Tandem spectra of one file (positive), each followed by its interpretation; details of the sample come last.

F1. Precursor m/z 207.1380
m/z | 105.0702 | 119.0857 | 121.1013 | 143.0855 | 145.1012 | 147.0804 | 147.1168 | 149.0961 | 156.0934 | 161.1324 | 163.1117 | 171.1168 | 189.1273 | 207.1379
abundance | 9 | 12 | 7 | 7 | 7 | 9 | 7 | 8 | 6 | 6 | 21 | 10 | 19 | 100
assignment | C8H9+ (C5H10O2 lost) | C9H11+ (C4H8O2 lost) | - | C11H11+ (C2H8O2 lost) | C11H13+ (C2H6O2 lost) | C10H11O+ (C3H8O lost) | C11H15+ (C2H4O2 lost) | C10H13O+ (C3H6O lost) | C12H12+• | C12H17+ (CH2O2 lost) | C11H15O+ (C2H4O lost) | C13H15+ (2 H2O lost) | C13H17O+ (H2O lost) | precursor
Result: Ion formula C13H19O2+; adduct and structure open. Confidence 1.00. Retention time: 329 s.

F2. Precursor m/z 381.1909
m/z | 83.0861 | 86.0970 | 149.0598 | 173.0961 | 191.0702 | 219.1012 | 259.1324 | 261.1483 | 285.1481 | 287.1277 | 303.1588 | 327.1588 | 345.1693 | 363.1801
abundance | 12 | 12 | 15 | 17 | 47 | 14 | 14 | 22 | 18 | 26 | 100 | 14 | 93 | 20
assignment | C6H11+ | - | C9H9O2+ | C12H13O+ | C11H11O3+ (C9H18O4 lost) | C13H15O3+ (C7H14O4 lost) | C16H19O3+ (C4H10O4 lost) | C16H21O3+ (C4H8O4 lost) | C18H21O3+ (C2H8O4 lost) | C17H19O4+ (C3H10O3 lost) | C18H23O4+ (C2H6O3 lost) | C20H23O4+ (3 H2O lost) | C20H25O5+ (2 H2O lost) | C20H27O6+ (H2O lost)
Result: Level 4: C20H28O7 | [M+H]+. Retention time: 329 s.

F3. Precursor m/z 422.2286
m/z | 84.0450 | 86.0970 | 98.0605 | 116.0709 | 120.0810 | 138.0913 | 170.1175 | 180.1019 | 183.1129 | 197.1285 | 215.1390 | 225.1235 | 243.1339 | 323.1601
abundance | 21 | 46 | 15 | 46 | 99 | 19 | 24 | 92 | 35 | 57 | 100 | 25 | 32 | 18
assignment | C4H6NO+ | C5H12N+ | C5H8NO+ | C5H10NO2+ | C8H10N+ | C8H12NO+ | C9H16NO2+ | C10H14NO2+ | C9H15N2O2+ | C10H17N2O2+ | C10H19N2O3+ | C11H17N2O3+ (C10H15NO3 lost) | C11H19N2O4+ (C10H13NO2 lost) | C16H23N2O5+ (C5H9NO lost)
Result: Ion C21H32N3O6+, likely [M+H]+ of C21H31N3O6; structure open. Likely class: Polypeptides. Confidence 0.99. Retention time: 330 s.

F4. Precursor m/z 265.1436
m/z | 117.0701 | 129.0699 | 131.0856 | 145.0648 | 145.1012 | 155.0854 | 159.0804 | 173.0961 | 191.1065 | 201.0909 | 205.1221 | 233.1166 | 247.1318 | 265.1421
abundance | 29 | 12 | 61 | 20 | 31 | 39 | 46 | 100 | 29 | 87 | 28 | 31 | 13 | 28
assignment | C9H9+ (C6H12O4 lost) | C10H9+ (C5H12O4 lost) | C10H11+ (C5H10O4 lost) | C10H9O+ (C5H12O3 lost) | C11H13+ (C4H8O4 lost) | C12H11+ (C3H10O4 lost) | C11H11O+ (C4H10O3 lost) | C12H13O+ (C3H8O3 lost) | C12H15O2+ (C3H6O2 lost) | C13H13O2+ (C2H8O2 lost) | C13H17O2+ (C2H4O2 lost) | C14H17O3+ (CH4O lost) | - | precursor
Result: Ion formula C15H21O4+; adduct and structure open. Confidence 1.00. Retention time: 331 s.

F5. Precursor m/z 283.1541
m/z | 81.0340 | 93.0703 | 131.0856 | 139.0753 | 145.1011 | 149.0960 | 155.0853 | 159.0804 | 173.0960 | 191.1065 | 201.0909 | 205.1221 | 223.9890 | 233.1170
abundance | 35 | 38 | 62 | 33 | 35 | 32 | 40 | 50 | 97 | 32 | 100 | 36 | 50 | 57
assignment | C5H5O+ | C7H9+ (C8H14O5 lost) | C10H11+ (C5H12O5 lost) | C8H11O2+ (C7H12O3 lost) | C11H13+ (C4H10O5 lost) | C10H13O+ (C5H10O4 lost) | C12H11+ (C3H12O5 lost) | - | C12H13O+ (C3H10O4 lost) | C12H15O2+ (C3H8O3 lost) | C13H13O2+ (C2H10O3 lost) | C13H17O2+ (C2H6O3 lost) | - | C14H17O3+ (CH6O2 lost)
Result: Ion C15H23O5+, likely [M+H]+ of C15H22O5; structure open. Confidence 0.95. Retention time: 331 s.

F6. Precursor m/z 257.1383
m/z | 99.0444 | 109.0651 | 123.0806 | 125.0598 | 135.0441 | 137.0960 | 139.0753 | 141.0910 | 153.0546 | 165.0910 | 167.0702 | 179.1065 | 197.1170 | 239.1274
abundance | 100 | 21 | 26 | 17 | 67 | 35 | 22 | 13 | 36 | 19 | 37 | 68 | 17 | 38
assignment | C5H7O2+ (C8H14O3 lost) | C7H9O+ (C6H12O4 lost) | - | C7H9O2+ (C6H12O3 lost) | C8H7O2+ (C5H14O3 lost) | C9H13O+ (C4H8O4 lost) | C8H11O2+ (C5H10O3 lost) | C8H13O2+ (C5H8O3 lost) | C8H9O3+ (C5H12O2 lost) | C10H13O2+ (C3H8O3 lost) | C9H11O3+ (C4H10O2 lost) | C11H15O2+ (C2H6O3 lost) | C11H17O3+ (C2H4O2 lost) | C13H19O4+ (H2O lost)
Result: Ion C13H21O5+, likely [M+H]+ of C13H20O5; structure open. Confidence 0.85. Retention time: 332 s.

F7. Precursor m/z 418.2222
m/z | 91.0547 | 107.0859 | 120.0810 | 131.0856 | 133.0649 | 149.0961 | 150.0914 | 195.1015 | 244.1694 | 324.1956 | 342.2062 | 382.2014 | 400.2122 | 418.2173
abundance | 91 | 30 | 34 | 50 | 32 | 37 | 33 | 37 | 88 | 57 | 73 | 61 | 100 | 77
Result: No confident match or formula. Retention time: 333 s.

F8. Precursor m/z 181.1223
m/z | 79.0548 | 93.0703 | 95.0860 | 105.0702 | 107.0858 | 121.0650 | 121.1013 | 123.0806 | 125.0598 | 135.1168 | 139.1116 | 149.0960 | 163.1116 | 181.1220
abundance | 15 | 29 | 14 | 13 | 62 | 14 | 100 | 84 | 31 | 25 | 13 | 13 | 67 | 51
assignment | C6H7+ (C5H10O2 lost) | C7H9+ (C4H8O2 lost) | C7H11+ (C4H6O2 lost) | C8H9+ (C3H8O2 lost) | C8H11+ (C3H6O2 lost) | C8H9O+ (C3H8O lost) | - | - | C7H9O2+ (C4H8 lost) | C10H15+ (CH2O2 lost) | C9H15O+ (C2H2O lost) | C10H13O+ (CH4O lost) | C11H15O+ (H2O lost) | precursor
Result: Ion formula C11H17O2+; adduct and structure open. Confidence 1.00. Retention time: 333 s.

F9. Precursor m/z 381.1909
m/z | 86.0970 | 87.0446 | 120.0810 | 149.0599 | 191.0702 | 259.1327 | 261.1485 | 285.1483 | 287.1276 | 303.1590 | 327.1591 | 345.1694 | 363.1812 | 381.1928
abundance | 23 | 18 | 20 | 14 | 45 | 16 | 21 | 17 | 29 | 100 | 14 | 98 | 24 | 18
assignment | - | C4H7O2+ | - | C9H9O2+ | C11H11O3+ (C9H18O4 lost) | C16H19O3+ (C4H10O4 lost) | C16H21O3+ (C4H8O4 lost) | C18H21O3+ (C2H8O4 lost) | C17H19O4+ (C3H10O3 lost) | C18H23O4+ (C2H6O3 lost) | C20H23O4+ (3 H2O lost) | C20H25O5+ (2 H2O lost) | C20H27O6+ (H2O lost) | precursor
Result: Level 4: C20H28O7 | [M+H]+. Retention time: 335 s.

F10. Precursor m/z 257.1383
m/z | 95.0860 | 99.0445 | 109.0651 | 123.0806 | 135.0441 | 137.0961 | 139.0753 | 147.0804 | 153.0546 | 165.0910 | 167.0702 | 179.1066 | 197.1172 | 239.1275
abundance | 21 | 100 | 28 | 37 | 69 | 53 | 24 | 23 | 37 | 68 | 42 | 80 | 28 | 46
assignment | C7H11+ (C6H10O5 lost) | C5H7O2+ (C8H14O3 lost) | C7H9O+ (C6H12O4 lost) | - | C8H7O2+ (C5H14O3 lost) | C9H13O+ (C4H8O4 lost) | C8H11O2+ (C5H10O3 lost) | C10H11O+ (C3H10O4 lost) | C8H9O3+ (C5H12O2 lost) | C10H13O2+ (C3H8O3 lost) | C9H11O3+ (C4H10O2 lost) | C11H15O2+ (C2H6O3 lost) | C11H17O3+ (C2H4O2 lost) | C13H19O4+ (H2O lost)
Result: Ion C13H21O5+, likely [M+H]+ of C13H20O5; structure open. Confidence 0.85. Retention time: 338 s.

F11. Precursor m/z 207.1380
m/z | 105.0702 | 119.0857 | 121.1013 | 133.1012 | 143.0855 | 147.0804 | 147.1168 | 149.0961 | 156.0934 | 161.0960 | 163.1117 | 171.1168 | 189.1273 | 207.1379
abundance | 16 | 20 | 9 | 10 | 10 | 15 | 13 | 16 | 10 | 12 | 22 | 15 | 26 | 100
assignment | C8H9+ (C5H10O2 lost) | C9H11+ (C4H8O2 lost) | - | - | C11H11+ (C2H8O2 lost) | C10H11O+ (C3H8O lost) | C11H15+ (C2H4O2 lost) | C10H13O+ (C3H6O lost) | C12H12+• | C11H13O+ (C2H6O lost) | C11H15O+ (C2H4O lost) | C13H15+ (2 H2O lost) | C13H17O+ (H2O lost) | precursor
Result: Ion formula C13H19O2+; adduct and structure open. Confidence 1.00. Retention time: 338 s.

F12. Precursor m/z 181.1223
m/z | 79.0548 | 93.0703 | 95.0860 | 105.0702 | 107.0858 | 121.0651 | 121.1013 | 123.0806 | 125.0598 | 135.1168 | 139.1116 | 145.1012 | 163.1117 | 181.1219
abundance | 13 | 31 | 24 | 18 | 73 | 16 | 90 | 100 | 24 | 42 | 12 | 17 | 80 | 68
assignment | C6H7+ (C5H10O2 lost) | C7H9+ (C4H8O2 lost) | C7H11+ (C4H6O2 lost) | C8H9+ (C3H8O2 lost) | C8H11+ (C3H6O2 lost) | C8H9O+ (C3H8O lost) | - | - | C7H9O2+ (C4H8 lost) | C10H15+ (CH2O2 lost) | C9H15O+ (C2H2O lost) | C11H13+ (2 H2O lost) | C11H15O+ (H2O lost) | precursor
Result: Ion formula C11H17O2+; adduct and structure open. Confidence 1.00. Retention time: 339 s.

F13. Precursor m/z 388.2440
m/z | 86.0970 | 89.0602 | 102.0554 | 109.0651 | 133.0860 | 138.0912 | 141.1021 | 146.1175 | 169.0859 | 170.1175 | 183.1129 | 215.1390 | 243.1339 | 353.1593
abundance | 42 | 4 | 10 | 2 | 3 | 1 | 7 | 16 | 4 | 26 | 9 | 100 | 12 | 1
assignment | C5H12N+ | C4H9O2+ | C4H8NO2+ | - | - | - | C7H13N2O+ | C7H16NO2+ | C9H13O3+ | C9H16NO2+ | C9H15N2O2+ | C10H19N2O3+ (C8H15NO3 lost) | C11H19N2O4+ (C7H15NO2 lost) | -
Result: Ion C18H34N3O6+, likely [M+H]+ of C18H33N3O6; structure open. Likely class: Polypeptides. Confidence 0.99. Retention time: 341 s.

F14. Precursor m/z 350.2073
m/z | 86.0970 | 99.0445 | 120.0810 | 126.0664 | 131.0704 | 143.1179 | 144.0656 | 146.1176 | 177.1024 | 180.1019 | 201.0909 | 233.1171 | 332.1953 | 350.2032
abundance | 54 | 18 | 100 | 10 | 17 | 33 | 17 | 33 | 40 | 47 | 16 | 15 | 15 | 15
assignment | C5H12N+ | C5H7O2+ | C8H10N+ | C5H8N3O+ | C6H11O3+ | C7H15N2O+ | C6H10NO3+ | C7H16NO2+ | C10H13N2O+ (C8H15NO3 lost) | C10H14NO2+ (C8H14N2O2 lost) | C13H13O2+ (C5H15N3O2 lost) | C14H17O3+ (C4H11N3O lost) | - | -
Result: Ion C18H28N3O4+, likely [M+H]+ of C18H27N3O4; structure open. Confidence 0.94. Retention time: 344 s.

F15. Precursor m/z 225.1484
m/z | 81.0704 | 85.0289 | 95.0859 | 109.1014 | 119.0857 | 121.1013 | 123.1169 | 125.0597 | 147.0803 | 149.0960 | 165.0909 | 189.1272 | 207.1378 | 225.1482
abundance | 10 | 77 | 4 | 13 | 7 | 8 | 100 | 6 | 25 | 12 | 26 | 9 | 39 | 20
assignment | C6H9+ (C7H12O3 lost) | C4H5O2+ (C9H16O lost) | C7H11+ (C6H10O3 lost) | C8H13+ (C5H8O3 lost) | C9H11+ (C4H10O3 lost) | - | C9H15+ (C4H6O3 lost) | C7H9O2+ (C6H12O lost) | C10H11O+ (C3H10O2 lost) | C10H13O+ (C3H8O2 lost) | C10H13O2+ (C3H8O lost) | C13H17O+ (2 H2O lost) | C13H19O2+ (H2O lost) | precursor
Result: Ion formula C13H21O3+; adduct and structure open. Confidence 1.00. Retention time: 344 s.

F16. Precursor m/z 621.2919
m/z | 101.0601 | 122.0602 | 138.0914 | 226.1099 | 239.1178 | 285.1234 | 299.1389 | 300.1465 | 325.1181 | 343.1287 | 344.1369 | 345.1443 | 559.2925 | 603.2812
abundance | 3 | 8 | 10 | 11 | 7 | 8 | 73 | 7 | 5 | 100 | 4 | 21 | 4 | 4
assignment | - | C7H8NO+ | C8H12NO+ | C14H14N2O+• | C15H15N2O+ | C16H17N2O3+ | C17H19N2O3+ | - | C18H17N2O4+ | C18H19N2O5+ | - | C18H21N2O5+ | - | C33H39N4O7+ (H2O lost)
Result: Ion C33H41N4O8+, likely [M+H]+ of C33H40N4O8; structure open. Likely class: Tetrapyrroles and derivatives. Confidence 0.97. Retention time: 345 s.
Chance of each structure for C33H40N4O8 [M+H]+: C=CC1=C(C)C(=O)NC1(O)Cc1[nH]c(Cc2[nH]c3c(c2C)C(=O)CC3=C2NC(C(=O)O)C(C)C2CCC(=O)O)c(CC)c1CO, p=16% | C=CC1=C(C)C(=O)NC1(O)Cc1[nH]c(Cc2[nH]c3c(c2C)C(=O)CC3=C2NC(CC(=O)O)C(C)C2CC(=O)O)c(CC)c1CO, p=4% | something else, p=80%

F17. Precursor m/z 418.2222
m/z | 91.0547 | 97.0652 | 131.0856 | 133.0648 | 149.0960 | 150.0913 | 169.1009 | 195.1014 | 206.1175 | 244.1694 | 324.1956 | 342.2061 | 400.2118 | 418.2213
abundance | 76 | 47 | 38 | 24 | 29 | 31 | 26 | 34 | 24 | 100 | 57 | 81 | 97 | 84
assignment | C7H7+ | C6H9O+ | C10H11+ | C9H9O+ | C10H13O+ | C9H12NO+ | C13H13+ | C11H15O3+ | C12H16NO2+ | C16H22NO+ (C7H10O5 lost) | C21H26NO2+ (C2H6O4 lost) | C21H28NO3+ (C2H4O3 lost) | C23H30NO5+ (H2O lost) | precursor
Result: Ion formula C23H32NO6+; adduct and structure open. Confidence 0.99. Retention time: 345 s.

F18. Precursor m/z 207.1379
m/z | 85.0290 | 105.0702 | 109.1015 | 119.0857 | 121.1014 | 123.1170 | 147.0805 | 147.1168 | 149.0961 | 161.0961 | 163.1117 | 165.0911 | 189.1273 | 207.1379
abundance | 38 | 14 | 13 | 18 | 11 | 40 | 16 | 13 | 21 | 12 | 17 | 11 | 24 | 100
assignment | C4H5O2+ (C9H14 lost) | C8H9+ (C5H10O2 lost) | C8H13+ (C5H6O2 lost) | C9H11+ (C4H8O2 lost) | - | C9H15+ (C4H4O2 lost) | C10H11O+ (C3H8O lost) | C11H15+ (C2H4O2 lost) | C10H13O+ (C3H6O lost) | C11H13O+ (C2H6O lost) | C11H15O+ (C2H4O lost) | C10H13O2+ (C3H6 lost) | C13H17O+ (H2O lost) | precursor
Result: Ion formula C13H19O2+; adduct and structure open. Confidence 0.99. Retention time: 345 s.

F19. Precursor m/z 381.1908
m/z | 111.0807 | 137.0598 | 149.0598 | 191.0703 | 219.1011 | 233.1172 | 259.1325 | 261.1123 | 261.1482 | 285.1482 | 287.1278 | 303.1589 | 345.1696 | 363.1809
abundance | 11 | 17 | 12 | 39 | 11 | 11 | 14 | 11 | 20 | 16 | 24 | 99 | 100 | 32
assignment | C7H11O+ | C8H9O2+ | C9H9O2+ | C11H11O3+ (C9H18O4 lost) | C13H15O3+ (C7H14O4 lost) | C14H17O3+ (C6H12O4 lost) | C16H19O3+ (C4H10O4 lost) | C15H17O4+ (C5H12O3 lost) | C16H21O3+ (C4H8O4 lost) | C18H21O3+ (C2H8O4 lost) | C17H19O4+ (C3H10O3 lost) | C18H23O4+ (C2H6O3 lost) | C20H25O5+ (2 H2O lost) | C20H27O6+ (H2O lost)
Result: C20H29O7+ fits the precursor and fragments; [M+H]+ of C20H28O7. Structure not assigned. Retention time: 347 s.

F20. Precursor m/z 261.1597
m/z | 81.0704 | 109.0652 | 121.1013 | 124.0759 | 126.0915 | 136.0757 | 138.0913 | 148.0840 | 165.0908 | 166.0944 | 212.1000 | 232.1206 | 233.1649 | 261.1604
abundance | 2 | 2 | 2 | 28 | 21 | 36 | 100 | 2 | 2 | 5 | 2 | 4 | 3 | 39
assignment | - | - | - | C7H10NO+ (C8H11NO lost) | C7H12NO+ (C8H9NO lost) | C8H10NO+ (C7H11NO lost) | C8H12NO+ (C7H9NO lost) | - | - | - | - | - | - | precursor
Result: Ion C15H21N2O2+, likely [M+H]+ of C15H20N2O2; structure open. Confidence 0.92. Retention time: 347 s.

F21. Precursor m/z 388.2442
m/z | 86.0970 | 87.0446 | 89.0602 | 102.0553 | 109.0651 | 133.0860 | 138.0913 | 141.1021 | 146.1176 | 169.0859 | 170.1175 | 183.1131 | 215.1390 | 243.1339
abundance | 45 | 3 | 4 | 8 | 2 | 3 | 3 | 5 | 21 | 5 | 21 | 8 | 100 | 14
assignment | C5H12N+ | - | C4H9O2+ | C4H8NO2+ | - | - | - | C7H13N2O+ | C7H16NO2+ | C9H13O3+ | C9H16NO2+ | C9H15N2O2+ | C10H19N2O3+ (C8H15NO3 lost) | C11H19N2O4+ (C7H15NO2 lost)
Result: Ion C18H34N3O6+, likely [M+H]+ of C18H33N3O6; structure open. Likely class: Polypeptides. Confidence 0.98. Retention time: 348 s.

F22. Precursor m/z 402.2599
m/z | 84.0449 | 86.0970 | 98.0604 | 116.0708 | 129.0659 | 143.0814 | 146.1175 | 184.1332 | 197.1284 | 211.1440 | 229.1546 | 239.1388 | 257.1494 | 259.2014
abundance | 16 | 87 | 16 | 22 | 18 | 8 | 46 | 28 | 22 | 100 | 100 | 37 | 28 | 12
assignment | C4H6NO+ | C5H12N+ | C5H8NO+ | C5H10NO2+ | C5H9N2O2+ | C6H11N2O2+ | C7H16NO2+ | C10H18NO2+ | C10H17N2O2+ | C11H19N2O2+ (C8H17NO4 lost) | C11H21N2O3+ (C8H15NO3 lost) | C12H19N2O3+ (C7H17NO3 lost) | C12H21N2O4+ (C7H15NO2 lost) | C13H27N2O3+ (C6H9NO3 lost)
Result: Ion C19H36N3O6+, likely [M+H]+ of C19H35N3O6; structure open. Likely class: Polypeptides. Confidence 1.00. Retention time: 348 s.

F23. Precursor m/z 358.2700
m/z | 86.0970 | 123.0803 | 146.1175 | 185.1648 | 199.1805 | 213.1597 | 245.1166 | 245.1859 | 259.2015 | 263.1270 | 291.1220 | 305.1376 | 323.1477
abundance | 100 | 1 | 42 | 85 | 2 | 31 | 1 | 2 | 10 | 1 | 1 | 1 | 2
assignment | C5H12N+ | - | C7H16NO2+ | C10H21N2O+ (C8H15NO3 lost) | - | C11H21N2O2+ (C7H15NO2 lost) | - | - | C13H27N2O3+ (C5H9NO lost) | - | - | - | -
Result: Ion C18H36N3O4+, likely [M+H]+ of C18H35N3O4; structure open. Confidence 0.97. Retention time: 349 s.

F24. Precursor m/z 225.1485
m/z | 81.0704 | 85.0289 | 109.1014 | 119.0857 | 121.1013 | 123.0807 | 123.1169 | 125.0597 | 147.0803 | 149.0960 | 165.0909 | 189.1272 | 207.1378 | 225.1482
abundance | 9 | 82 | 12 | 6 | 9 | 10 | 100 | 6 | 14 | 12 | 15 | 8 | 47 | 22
assignment | C6H9+ (C7H12O3 lost) | C4H5O2+ (C9H16O lost) | C8H13+ (C5H8O3 lost) | C9H11+ (C4H10O3 lost) | - | - | C9H15+ (C4H6O3 lost) | C7H9O2+ (C6H12O lost) | C10H11O+ (C3H10O2 lost) | C10H13O+ (C3H8O2 lost) | C10H13O2+ (C3H8O lost) | C13H17O+ (2 H2O lost) | C13H19O2+ (H2O lost) | precursor
Result: Ion formula C13H21O3+; adduct and structure open. Confidence 1.00. Retention time: 350 s.

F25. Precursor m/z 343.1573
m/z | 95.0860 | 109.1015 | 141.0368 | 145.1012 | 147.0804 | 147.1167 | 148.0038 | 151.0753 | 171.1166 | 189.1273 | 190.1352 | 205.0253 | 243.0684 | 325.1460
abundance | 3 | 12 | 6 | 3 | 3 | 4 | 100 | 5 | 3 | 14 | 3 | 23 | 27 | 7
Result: Unassigned. Retention time: 350 s.

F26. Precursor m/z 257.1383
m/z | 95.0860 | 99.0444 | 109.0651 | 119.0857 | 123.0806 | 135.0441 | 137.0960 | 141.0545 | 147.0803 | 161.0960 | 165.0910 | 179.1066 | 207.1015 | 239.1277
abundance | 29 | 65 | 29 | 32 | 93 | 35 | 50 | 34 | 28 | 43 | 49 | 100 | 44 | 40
assignment | C7H11+ (C6H10O5 lost) | C5H7O2+ (C8H14O3 lost) | C7H9O+ (C6H12O4 lost) | C9H11+ (C4H10O5 lost) | - | C8H7O2+ (C5H14O3 lost) | C9H13O+ (C4H8O4 lost) | C7H9O3+ (C6H12O2 lost) | C10H11O+ (C3H10O4 lost) | C11H13O+ (C2H8O4 lost) | C10H13O2+ (C3H8O3 lost) | C11H15O2+ (C2H6O3 lost) | C12H15O3+ (CH6O2 lost) | C13H19O4+ (H2O lost)
Result: Ion C13H21O5+, likely [M+H]+ of C13H20O5; structure open. Confidence 0.83. Retention time: 350 s.

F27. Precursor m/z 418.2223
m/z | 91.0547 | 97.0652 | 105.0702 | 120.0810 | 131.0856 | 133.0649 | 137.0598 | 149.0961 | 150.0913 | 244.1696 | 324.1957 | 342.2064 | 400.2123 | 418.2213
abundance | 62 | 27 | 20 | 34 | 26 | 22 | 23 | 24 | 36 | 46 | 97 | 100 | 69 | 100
assignment | C7H7+ | C6H9O+ | C8H9+ | C8H10N+ | C10H11+ | C9H9O+ | C8H9O2+ | C10H13O+ | C9H12NO+ | C16H22NO+ (C7H10O5 lost) | C21H26NO2+ (C2H6O4 lost) | C21H28NO3+ (C2H4O3 lost) | C23H30NO5+ (H2O lost) | precursor
Result: Ion formula C23H32NO6+; adduct and structure open. Confidence 1.00. Retention time: 352 s.

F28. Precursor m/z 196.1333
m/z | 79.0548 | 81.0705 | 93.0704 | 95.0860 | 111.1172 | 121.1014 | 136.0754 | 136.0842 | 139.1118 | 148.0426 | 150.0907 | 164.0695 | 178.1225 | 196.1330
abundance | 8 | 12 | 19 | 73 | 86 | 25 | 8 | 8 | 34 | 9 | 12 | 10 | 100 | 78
assignment | C6H7+ (C5H11NO2 lost) | C6H9+ (C5H9NO2 lost) | C7H9+ (C4H9NO2 lost) | C7H11+ (C4H7NO2 lost) | C8H15+ (C3H3NO2 lost) | - | C8H10NO+ (C3H8O lost) | - | C9H15O+ (C2H3NO lost) | - | C9H12NO+ (C2H6O lost) | - | C11H16NO+ (H2O lost) | precursor
Result: Ion formula C11H18NO2+; adduct and structure open. Confidence 0.96. Retention time: 352 s.

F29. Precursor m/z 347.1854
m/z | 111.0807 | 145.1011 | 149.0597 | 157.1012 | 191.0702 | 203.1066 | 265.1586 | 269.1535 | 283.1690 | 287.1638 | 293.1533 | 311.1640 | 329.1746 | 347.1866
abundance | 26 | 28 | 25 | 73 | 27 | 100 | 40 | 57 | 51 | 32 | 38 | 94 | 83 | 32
assignment | C7H11O+ | C11H13+ | C9H9O2+ (C11H18O3 lost) | C12H13+ (C8H14O5 lost) | C11H11O3+ (C9H16O2 lost) | C13H15O2+ (C7H12O3 lost) | C19H21O+ (CH6O4 lost) | C18H21O2+ (C2H6O3 lost) | C19H23O2+ (CH2O2 + H2O lost) | C18H23O3+ (C2H4O2 lost) | C20H21O2+ (3 H2O lost) | C20H23O3+ (2 H2O lost) | C20H25O4+ (H2O lost) | precursor
Result: Ion formula C20H27O5+; adduct and structure open. Confidence 1.00. Retention time: 353 s.

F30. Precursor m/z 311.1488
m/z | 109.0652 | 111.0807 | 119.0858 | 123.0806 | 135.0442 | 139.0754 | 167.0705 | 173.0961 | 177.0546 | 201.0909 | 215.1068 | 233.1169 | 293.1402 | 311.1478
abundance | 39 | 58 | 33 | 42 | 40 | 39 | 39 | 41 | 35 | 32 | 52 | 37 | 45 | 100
assignment | C7H9O+ | C7H11O+ | C9H11+ (C7H12O6 lost) | - | C8H7O2+ (C8H16O4 lost) | C8H11O2+ (C8H12O4 lost) | C9H11O3+ (C7H12O3 lost) | C12H13O+ (C4H10O5 lost) | C10H9O3+ (C6H14O3 lost) | C13H13O2+ (C3H10O4 lost) | C14H15O2+ (C2H8O4 lost) | C14H17O3+ (C2H6O3 lost) | - | precursor
Result: Ion formula C16H23O6+; adduct and structure open. Confidence 0.99. Retention time: 353 s.

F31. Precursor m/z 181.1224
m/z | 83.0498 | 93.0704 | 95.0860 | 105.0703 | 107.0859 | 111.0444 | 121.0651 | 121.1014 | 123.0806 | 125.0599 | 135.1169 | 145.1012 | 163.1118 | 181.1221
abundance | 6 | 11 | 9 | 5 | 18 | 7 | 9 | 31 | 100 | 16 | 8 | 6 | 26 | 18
assignment | C5H7O+ (C6H10O lost) | C7H9+ (C4H8O2 lost) | C7H11+ (C4H6O2 lost) | C8H9+ (C3H8O2 lost) | C8H11+ (C3H6O2 lost) | C6H7O2+ (C5H10 lost) | C8H9O+ (C3H8O lost) | - | - | C7H9O2+ (C4H8 lost) | C10H15+ (CH2O2 lost) | C11H13+ (2 H2O lost) | C11H15O+ (H2O lost) | precursor
Result: Ion formula C11H17O2+; adduct and structure open. Confidence 1.00. Retention time: 354 s.

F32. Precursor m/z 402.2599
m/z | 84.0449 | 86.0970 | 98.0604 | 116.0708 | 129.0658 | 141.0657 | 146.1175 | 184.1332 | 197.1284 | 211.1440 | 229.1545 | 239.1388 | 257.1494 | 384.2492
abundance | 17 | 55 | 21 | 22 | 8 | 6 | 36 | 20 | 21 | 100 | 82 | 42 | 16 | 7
assignment | C4H6NO+ | C5H12N+ | C5H8NO+ | C5H10NO2+ | C5H9N2O2+ | C6H9N2O2+ | C7H16NO2+ | C10H18NO2+ | C10H17N2O2+ | C11H19N2O2+ (C8H17NO4 lost) | C11H21N2O3+ (C8H15NO3 lost) | C12H19N2O3+ (C7H17NO3 lost) | C12H21N2O4+ (C7H15NO2 lost) | C19H34N3O5+ (H2O lost)
Result: Ion C19H36N3O6+, likely [M+H]+ of C19H35N3O6; structure open. Confidence 1.00. Retention time: 354 s.

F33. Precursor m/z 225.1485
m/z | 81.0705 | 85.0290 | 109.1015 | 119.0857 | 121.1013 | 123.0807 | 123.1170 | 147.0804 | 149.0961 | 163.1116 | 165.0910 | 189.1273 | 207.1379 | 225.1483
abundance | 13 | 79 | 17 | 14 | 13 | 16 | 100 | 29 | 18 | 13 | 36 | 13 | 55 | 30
assignment | C6H9+ (C7H12O3 lost) | C4H5O2+ (C9H16O lost) | C8H13+ (C5H8O3 lost) | C9H11+ (C4H10O3 lost) | - | - | C9H15+ (C4H6O3 lost) | C10H11O+ (C3H10O2 lost) | C10H13O+ (C3H8O2 lost) | C11H15O+ (C2H6O2 lost) | C10H13O2+ (C3H8O lost) | C13H17O+ (2 H2O lost) | C13H19O2+ (H2O lost) | precursor
Result: Ion formula C13H21O3+; adduct and structure open. Confidence 1.00. Retention time: 356 s.

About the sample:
Source given for the study: environmental samples
MS platform: Q Exactive
Extract: PPL solid-phase extraction
Method: positive mode
Material: seawater dissolved organic matter
Dataset: Environmental Metabolomics from California Redtide April/May 2020
MassIVE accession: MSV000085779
